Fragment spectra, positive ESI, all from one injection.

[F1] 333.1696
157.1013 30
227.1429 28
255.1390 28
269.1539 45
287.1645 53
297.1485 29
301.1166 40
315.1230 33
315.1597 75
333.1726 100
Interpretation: Not annotated. Retention 374 s.

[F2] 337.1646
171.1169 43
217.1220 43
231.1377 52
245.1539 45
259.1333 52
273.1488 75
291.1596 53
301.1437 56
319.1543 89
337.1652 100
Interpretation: Ion C18H25O6+, likely [M+H]+ of C18H24O6; structure open. (p = 0.94). Retention 376 s.
Fragment ions: 337.1652 = C18H25O6+ (precursor); 319.1543 = C18H23O5+; 301.1437 = C18H21O4+; 291.1596 = C17H23O4+; 273.1488 = C17H21O3+; 259.1333 = C16H19O3+; 245.1539 = C16H21O2+; 231.1377 = C15H19O2+; 217.1220 = C14H17O2+; 171.1169 = C13H15+

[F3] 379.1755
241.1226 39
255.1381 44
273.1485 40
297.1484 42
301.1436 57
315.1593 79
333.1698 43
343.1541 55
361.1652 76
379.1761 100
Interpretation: Ion C20H27O7+, likely [M+H]+ of C20H26O7; structure open. (p = 0.89). Retention 376 s.
Fragment ions: 379.1761 = C20H27O7+ (precursor); 361.1652 = C20H25O6+; 343.1541 = C20H23O5+; 333.1698 = C19H25O5+; 315.1593 = C19H23O4+; 301.1436 = C18H21O4+; 297.1484 = C19H21O3+; 273.1485 = C17H21O3+; 255.1381 = C17H19O2+; 241.1226 = C16H17O2+

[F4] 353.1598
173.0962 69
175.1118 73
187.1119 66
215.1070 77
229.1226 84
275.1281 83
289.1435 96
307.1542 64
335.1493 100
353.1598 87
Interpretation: Ion C18H25O7+, likely [M+H]+ of C18H24O7; structure open. (p = 0.86). Retention 377 s.
Fragment ions: 353.1598 = C18H25O7+ (precursor); 335.1493 = C18H23O6+; 307.1542 = C17H23O5+; 289.1435 = C17H21O4+; 275.1281 = C16H19O4+; 229.1226 = C15H17O2+; 215.1070 = C14H15O2+; 187.1119 = C13H15O+; 175.1118 = C12H15O+; 173.0962 = C12H13O+

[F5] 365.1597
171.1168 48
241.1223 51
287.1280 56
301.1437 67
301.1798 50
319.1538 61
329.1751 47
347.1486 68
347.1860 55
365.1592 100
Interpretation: Ion formula C19H25O7+; adduct and structure open. (p = 1.00). Retention 378 s.
Fragment ions: 365.1592 = C19H25O7+ (precursor); 347.1486 = C19H23O6+; 319.1538 = C18H23O5+; 301.1437 = C18H21O4+; 287.1280 = C17H19O4+; 241.1223 = C16H17O2+; 171.1168 = C13H15+

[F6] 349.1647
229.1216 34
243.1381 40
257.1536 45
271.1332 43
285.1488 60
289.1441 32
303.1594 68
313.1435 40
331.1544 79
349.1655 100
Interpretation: Ion formula C19H25O6+; adduct and structure open. (p = 1.00). Retention 379 s.
Fragment ions: 349.1655 = C19H25O6+ (precursor); 331.1544 = C19H23O5+; 313.1435 = C19H21O4+; 303.1594 = C18H23O4+; 289.1441 = C17H21O4+; 285.1488 = C18H21O3+; 271.1332 = C17H19O3+; 257.1536 = C17H21O2+; 243.1381 = C16H19O2+; 229.1216 = C15H17O2+

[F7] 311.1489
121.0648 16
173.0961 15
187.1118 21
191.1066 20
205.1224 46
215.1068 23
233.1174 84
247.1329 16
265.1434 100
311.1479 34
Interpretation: Ion C16H23O6+, likely [M+H]+ of C16H22O6; structure open. (p = 0.98). Retention 379 s.
Fragment ions: 311.1479 = C16H23O6+ (precursor); 265.1434 = C15H21O4+; 247.1329 = C15H19O3+; 233.1174 = C14H17O3+; 215.1068 = C14H15O2+; 205.1224 = C13H17O2+; 191.1066 = C12H15O2+; 187.1118 = C13H15O+; 173.0961 = C12H13O+; 121.0648 = C8H9O+

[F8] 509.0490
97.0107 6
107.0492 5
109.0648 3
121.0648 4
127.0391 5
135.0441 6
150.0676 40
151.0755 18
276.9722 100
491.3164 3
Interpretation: No confident match or formula. Retention 380 s.

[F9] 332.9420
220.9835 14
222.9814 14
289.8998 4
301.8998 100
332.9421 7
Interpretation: No confident match or formula. Retention 381 s.

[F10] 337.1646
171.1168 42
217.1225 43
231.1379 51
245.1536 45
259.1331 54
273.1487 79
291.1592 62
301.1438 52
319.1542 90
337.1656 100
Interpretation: Ion C18H25O6+, likely [M+H]+ of C18H24O6; structure open. (p = 0.93). Retention 382 s.
Fragment ions: 337.1656 = C18H25O6+ (precursor); 319.1542 = C18H23O5+; 301.1438 = C18H21O4+; 291.1592 = C17H23O4+; 273.1487 = C17H21O3+; 259.1331 = C16H19O3+; 245.1536 = C16H21O2+; 231.1379 = C15H19O2+; 217.1225 = C14H17O2+; 171.1168 = C13H15+

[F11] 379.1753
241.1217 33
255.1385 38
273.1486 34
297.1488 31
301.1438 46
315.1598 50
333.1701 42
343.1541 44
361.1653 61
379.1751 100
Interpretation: Ion C20H27O7+, likely [M+H]+ of C20H26O7; structure open. (p = 0.90). Retention 383 s.
Fragment ions: 379.1751 = C20H27O7+ (precursor); 361.1653 = C20H25O6+; 343.1541 = C20H23O5+; 333.1701 = C19H25O5+; 315.1598 = C19H23O4+; 301.1438 = C18H21O4+; 297.1488 = C19H21O3+; 273.1486 = C17H21O3+; 255.1385 = C17H19O2+; 241.1217 = C16H17O2+

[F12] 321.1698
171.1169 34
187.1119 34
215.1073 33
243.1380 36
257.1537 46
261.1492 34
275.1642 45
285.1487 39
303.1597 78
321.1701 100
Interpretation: Ion formula C18H25O5+; adduct and structure open. (p = 1.00). Retention 383 s.
Fragment ions: 321.1701 = C18H25O5+ (precursor); 303.1597 = C18H23O4+; 285.1487 = C18H21O3+; 275.1642 = C17H23O3+; 261.1492 = C16H21O3+; 257.1537 = C17H21O2+; 243.1380 = C16H19O2+; 215.1073 = C14H15O2+; 187.1119 = C13H15O+; 171.1169 = C13H15+

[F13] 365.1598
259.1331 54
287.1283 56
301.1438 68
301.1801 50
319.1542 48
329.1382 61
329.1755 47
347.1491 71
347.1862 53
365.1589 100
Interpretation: Ion formula C19H25O7+; adduct and structure open. (p = 1.00). Retention 384 s.
Fragment ions: 365.1589 = C19H25O7+ (precursor); 347.1491 = C19H23O6+; 329.1382 = C19H21O5+; 319.1542 = C18H23O5+; 301.1438 = C18H21O4+; 287.1283 = C17H19O4+; 259.1331 = C16H19O3+

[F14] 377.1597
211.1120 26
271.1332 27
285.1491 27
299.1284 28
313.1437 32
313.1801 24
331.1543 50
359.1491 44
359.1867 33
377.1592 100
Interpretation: Ion formula C20H25O7+; adduct and structure open. (p = 1.00). Retention 385 s.
Fragment ions: 377.1592 = C20H25O7+ (precursor); 359.1491 = C20H23O6+; 331.1543 = C19H23O5+; 313.1437 = C19H21O4+; 299.1284 = C18H19O4+; 285.1491 = C18H21O3+; 271.1332 = C17H19O3+; 211.1120 = C15H15O+

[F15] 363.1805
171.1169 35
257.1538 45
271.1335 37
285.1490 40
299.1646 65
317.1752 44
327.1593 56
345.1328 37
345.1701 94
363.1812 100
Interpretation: Ion C20H27O6+, likely [M+H]+ of C20H26O6; structure open. (p = 0.91). Retention 386 s.
Fragment ions: 363.1812 = C20H27O6+ (precursor); 345.1701 = C20H25O5+; 327.1593 = C20H23O4+; 317.1752 = C19H25O4+; 299.1646 = C19H23O3+; 285.1490 = C18H21O3+; 271.1335 = C17H19O3+; 257.1538 = C17H21O2+; 171.1169 = C13H15+

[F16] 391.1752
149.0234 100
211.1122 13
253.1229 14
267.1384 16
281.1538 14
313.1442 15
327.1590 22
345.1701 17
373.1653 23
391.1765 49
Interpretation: Ion formula C21H27O7+; adduct and structure open. (p = 0.99). Retention 386 s.
Fragment ions: 391.1765 = C21H27O7+ (precursor); 373.1653 = C21H25O6+; 345.1701 = C20H25O5+; 327.1590 = C20H23O4+; 313.1442 = C19H21O4+; 281.1538 = C19H21O2+; 267.1384 = C18H19O2+; 253.1229 = C17H17O2+; 211.1122 = C15H15O+; 149.0234 = C8H5O3+

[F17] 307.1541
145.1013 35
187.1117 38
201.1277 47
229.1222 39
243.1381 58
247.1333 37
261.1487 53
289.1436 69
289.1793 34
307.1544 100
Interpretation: Ion formula C17H23O5+; adduct and structure open. (p = 1.00). Retention 387 s.
Fragment ions: 307.1544 = C17H23O5+ (precursor); 289.1436 = C17H21O4+; 261.1487 = C16H21O3+; 247.1333 = C15H19O3+; 243.1381 = C16H19O2+; 229.1222 = C15H17O2+; 201.1277 = C14H17O+; 187.1117 = C13H15O+; 145.1013 = C11H13+

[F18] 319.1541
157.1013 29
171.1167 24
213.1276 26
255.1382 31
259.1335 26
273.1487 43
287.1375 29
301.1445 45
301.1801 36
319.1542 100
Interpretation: Ion formula C18H23O5+; adduct and structure open. (p = 1.00). Retention 387 s.
Fragment ions: 319.1542 = C18H23O5+ (precursor); 301.1445 = C18H21O4+; 273.1487 = C17H21O3+; 259.1335 = C16H19O3+; 255.1382 = C17H19O2+; 213.1276 = C15H17O+; 171.1167 = C13H15+; 157.1013 = C12H13+

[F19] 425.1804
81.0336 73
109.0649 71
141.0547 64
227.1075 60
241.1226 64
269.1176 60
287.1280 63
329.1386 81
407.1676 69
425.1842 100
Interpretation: Not annotated. Retention 389 s.

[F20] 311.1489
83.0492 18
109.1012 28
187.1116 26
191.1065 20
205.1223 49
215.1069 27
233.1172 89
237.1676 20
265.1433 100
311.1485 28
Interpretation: Ion C16H23O6+, likely [M+H]+ of C16H22O6; structure open. (p = 0.98). Retention 392 s.
Fragment ions: 311.1485 = C16H23O6+ (precursor); 265.1433 = C15H21O4+; 233.1172 = C14H17O3+; 215.1069 = C14H15O2+; 205.1223 = C13H17O2+; 191.1065 = C12H15O2+; 187.1116 = C13H15O+; 109.1012 = C8H13+; 83.0492 = C5H7O+

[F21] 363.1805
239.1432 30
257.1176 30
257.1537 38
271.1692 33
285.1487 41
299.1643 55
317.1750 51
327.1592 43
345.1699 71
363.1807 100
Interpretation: Ion formula C20H27O6+; adduct and structure open. (p = 1.00). Retention 392 s.
Fragment ions: 363.1807 = C20H27O6+ (precursor); 345.1699 = C20H25O5+; 327.1592 = C20H23O4+; 317.1750 = C19H25O4+; 299.1643 = C19H23O3+; 285.1487 = C18H21O3+; 271.1692 = C18H23O2+; 257.1537 = C17H21O2+; 257.1176 = C16H17O3+; 239.1432 = C17H19O+

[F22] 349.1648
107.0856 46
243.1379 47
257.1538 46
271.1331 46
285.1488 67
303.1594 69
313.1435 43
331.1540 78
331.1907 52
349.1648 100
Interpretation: Ion formula C19H25O6+; adduct and structure open. (p = 1.00). Retention 392 s.
Fragment ions: 349.1648 = C19H25O6+ (precursor); 331.1540 = C19H23O5+; 313.1435 = C19H21O4+; 303.1594 = C18H23O4+; 285.1488 = C18H21O3+; 271.1331 = C17H19O3+; 257.1538 = C17H21O2+; 243.1379 = C16H19O2+; 107.0856 = C8H11+

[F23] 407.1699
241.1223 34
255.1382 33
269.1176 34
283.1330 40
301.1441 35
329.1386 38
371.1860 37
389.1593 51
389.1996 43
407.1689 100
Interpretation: Ion formula C21H27O8+; adduct and structure open. (p = 0.99). Retention 393 s.
Fragment ions: 407.1689 = C21H27O8+ (precursor); 389.1593 = C21H25O7+; 329.1386 = C19H21O5+; 301.1441 = C18H21O4+; 283.1330 = C18H19O3+; 269.1176 = C17H17O3+; 255.1382 = C17H19O2+; 241.1223 = C16H17O2+

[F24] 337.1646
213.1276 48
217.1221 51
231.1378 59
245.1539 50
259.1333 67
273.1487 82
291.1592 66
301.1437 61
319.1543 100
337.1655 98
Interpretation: Ion C18H25O6+, likely [M+H]+ of C18H24O6; structure open. (p = 0.94). Retention 394 s.
Fragment ions: 337.1655 = C18H25O6+ (precursor); 319.1543 = C18H23O5+; 301.1437 = C18H21O4+; 291.1592 = C17H23O4+; 273.1487 = C17H21O3+; 259.1333 = C16H19O3+; 245.1539 = C16H21O2+; 231.1378 = C15H19O2+; 217.1221 = C14H17O2+; 213.1276 = C15H17O+

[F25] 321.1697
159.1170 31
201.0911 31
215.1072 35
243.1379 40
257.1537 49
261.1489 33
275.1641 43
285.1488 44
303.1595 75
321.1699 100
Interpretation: Ion C18H25O5+, likely [M+H]+ of C18H24O5; structure open. (p = 0.88). Retention 394 s.
Fragment ions: 321.1699 = C18H25O5+ (precursor); 303.1595 = C18H23O4+; 285.1488 = C18H21O3+; 275.1641 = C17H23O3+; 261.1489 = C16H21O3+; 257.1537 = C17H21O2+; 243.1379 = C16H19O2+; 215.1072 = C14H15O2+; 201.0911 = C13H13O2+; 159.1170 = C12H15+

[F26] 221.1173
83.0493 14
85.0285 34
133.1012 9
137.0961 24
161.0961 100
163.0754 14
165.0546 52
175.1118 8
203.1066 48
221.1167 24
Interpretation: Ion formula C13H17O3+; adduct and structure open. (p = 1.00). Retention 395 s.
Fragment ions: 221.1167 = C13H17O3+ (precursor); 203.1066 = C13H15O2+; 175.1118 = C12H15O+; 165.0546 = C9H9O3+; 163.0754 = C10H11O2+; 161.0961 = C11H13O+; 137.0961 = C9H13O+; 133.1012 = C10H13+; 85.0285 = C4H5O2+; 83.0493 = C5H7O+

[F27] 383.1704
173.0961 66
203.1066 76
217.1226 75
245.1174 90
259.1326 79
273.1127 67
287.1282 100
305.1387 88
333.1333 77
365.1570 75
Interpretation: Ion C19H27O8+, likely [M+H]+ of C19H26O8; structure open. (p = 0.92). Retention 397 s.
Fragment ions: 333.1333 = C18H21O6+; 305.1387 = C17H21O5+; 287.1282 = C17H19O4+; 273.1127 = C16H17O4+; 259.1326 = C16H19O3+; 245.1174 = C15H17O3+; 217.1226 = C14H17O2+; 203.1066 = C13H15O2+; 173.0961 = C12H13O+

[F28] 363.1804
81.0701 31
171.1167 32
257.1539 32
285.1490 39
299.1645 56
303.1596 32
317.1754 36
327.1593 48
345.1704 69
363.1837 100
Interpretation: Not annotated. Retention 397 s.

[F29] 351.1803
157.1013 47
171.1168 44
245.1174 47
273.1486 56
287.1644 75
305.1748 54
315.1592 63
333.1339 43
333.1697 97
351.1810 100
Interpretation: Ion C19H27O6+, likely [M+H]+ of C19H26O6; structure open. (p = 0.92). Retention 398 s.
Fragment ions: 351.1810 = C19H27O6+ (precursor); 333.1697 = C19H25O5+; 315.1592 = C19H23O4+; 305.1748 = C18H25O4+; 287.1644 = C18H23O3+; 273.1486 = C17H21O3+; 245.1174 = C15H17O3+; 171.1168 = C13H15+; 157.1013 = C12H13+

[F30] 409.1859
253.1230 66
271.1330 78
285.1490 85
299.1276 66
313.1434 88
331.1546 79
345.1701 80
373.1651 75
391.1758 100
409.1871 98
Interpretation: Ion C21H29O8+, likely [M+H]+ of C21H28O8; structure open. (p = 0.97). Retention 399 s.
Fragment ions: 409.1871 = C21H29O8+ (precursor); 391.1758 = C21H27O7+; 373.1651 = C21H25O6+; 345.1701 = C20H25O5+; 331.1546 = C19H23O5+; 313.1434 = C19H21O4+; 299.1276 = C18H19O4+; 285.1490 = C18H21O3+; 271.1330 = C17H19O3+

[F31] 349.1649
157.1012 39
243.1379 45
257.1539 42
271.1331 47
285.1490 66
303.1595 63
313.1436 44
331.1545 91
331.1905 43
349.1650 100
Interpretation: Ion formula C19H25O6+; adduct and structure open. (p = 1.00). Retention 399 s.
Fragment ions: 349.1650 = C19H25O6+ (precursor); 331.1545 = C19H23O5+; 313.1436 = C19H21O4+; 303.1595 = C18H23O4+; 285.1490 = C18H21O3+; 271.1331 = C17H19O3+; 257.1539 = C17H21O2+; 243.1379 = C16H19O2+; 157.1012 = C12H13+

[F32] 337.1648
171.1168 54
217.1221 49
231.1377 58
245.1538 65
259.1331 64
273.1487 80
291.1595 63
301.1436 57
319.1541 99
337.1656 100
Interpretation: Ion C18H25O6+, likely [M+H]+ of C18H24O6; structure open. (p = 0.96). Retention 400 s.
Fragment ions: 337.1656 = C18H25O6+ (precursor); 319.1541 = C18H23O5+; 301.1436 = C18H21O4+; 291.1595 = C17H23O4+; 273.1487 = C17H21O3+; 259.1331 = C16H19O3+; 245.1538 = C16H21O2+; 231.1377 = C15H19O2+; 217.1221 = C14H17O2+; 171.1168 = C13H15+

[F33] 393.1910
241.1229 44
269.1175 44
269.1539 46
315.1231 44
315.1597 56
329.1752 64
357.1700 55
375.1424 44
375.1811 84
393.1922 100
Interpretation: Ion C21H29O7+, likely [M+H]+ of C21H28O7; structure open. (p = 0.88). Retention 400 s.
Fragment ions: 393.1922 = C21H29O7+ (precursor); 375.1811 = C21H27O6+; 357.1700 = C21H25O5+; 329.1752 = C20H25O4+; 315.1597 = C19H23O4+; 315.1231 = C18H19O5+; 269.1539 = C18H21O2+; 241.1229 = C16H17O2+

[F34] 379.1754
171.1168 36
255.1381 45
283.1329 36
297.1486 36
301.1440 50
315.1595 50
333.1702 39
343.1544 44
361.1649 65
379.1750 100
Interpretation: Ion C20H27O7+, likely [M+H]+ of C20H26O7; structure open. (p = 0.90). Retention 401 s.
Fragment ions: 379.1750 = C20H27O7+ (precursor); 361.1649 = C20H25O6+; 343.1544 = C20H23O5+; 333.1702 = C19H25O5+; 315.1595 = C19H23O4+; 301.1440 = C18H21O4+; 297.1486 = C19H21O3+; 283.1329 = C18H19O3+; 255.1381 = C17H19O2+; 171.1168 = C13H15+

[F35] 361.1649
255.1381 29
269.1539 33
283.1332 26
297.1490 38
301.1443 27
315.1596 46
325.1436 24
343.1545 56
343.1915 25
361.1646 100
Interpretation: Ion formula C20H25O6+; adduct and structure open. (p = 1.00). Retention 402 s.
Fragment ions: 361.1646 = C20H25O6+ (precursor); 343.1545 = C20H23O5+; 325.1436 = C20H21O4+; 315.1596 = C19H23O4+; 301.1443 = C18H21O4+; 297.1490 = C19H21O3+; 283.1332 = C18H19O3+; 269.1539 = C18H21O2+; 255.1381 = C17H19O2+

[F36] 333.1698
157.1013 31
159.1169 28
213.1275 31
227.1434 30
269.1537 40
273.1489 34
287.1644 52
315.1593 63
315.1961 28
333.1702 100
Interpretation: Ion formula C19H25O5+; adduct and structure open. (p = 1.00). Retention 402 s.
Fragment ions: 333.1702 = C19H25O5+ (precursor); 315.1593 = C19H23O4+; 287.1644 = C18H23O3+; 273.1489 = C17H21O3+; 269.1537 = C18H21O2+; 227.1434 = C16H19O+; 213.1275 = C15H17O+; 159.1169 = C12H15+; 157.1013 = C12H13+

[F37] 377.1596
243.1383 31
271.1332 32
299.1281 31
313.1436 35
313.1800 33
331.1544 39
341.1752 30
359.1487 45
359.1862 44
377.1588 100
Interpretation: Ion formula C20H25O7+; adduct and structure open. (p = 1.00). Retention 402 s.
Fragment ions: 377.1588 = C20H25O7+ (precursor); 359.1487 = C20H23O6+; 331.1544 = C19H23O5+; 313.1436 = C19H21O4+; 299.1281 = C18H19O4+; 271.1332 = C17H19O3+; 243.1383 = C16H19O2+

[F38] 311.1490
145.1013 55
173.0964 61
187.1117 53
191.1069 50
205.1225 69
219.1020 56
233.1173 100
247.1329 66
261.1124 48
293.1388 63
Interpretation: Ion C16H23O6+, likely [M+H]+ of C16H22O6; structure open. (p = 0.94). Retention 403 s.
Fragment ions: 293.1388 = C16H21O5+; 261.1124 = C15H17O4+; 247.1329 = C15H19O3+; 233.1173 = C14H17O3+; 219.1020 = C13H15O3+; 205.1225 = C13H17O2+; 191.1069 = C12H15O2+; 187.1117 = C13H15O+; 173.0964 = C12H13O+; 145.1013 = C11H13+

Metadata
Source given for the study: environmental samples
Instrument: Q Exactive
Preparation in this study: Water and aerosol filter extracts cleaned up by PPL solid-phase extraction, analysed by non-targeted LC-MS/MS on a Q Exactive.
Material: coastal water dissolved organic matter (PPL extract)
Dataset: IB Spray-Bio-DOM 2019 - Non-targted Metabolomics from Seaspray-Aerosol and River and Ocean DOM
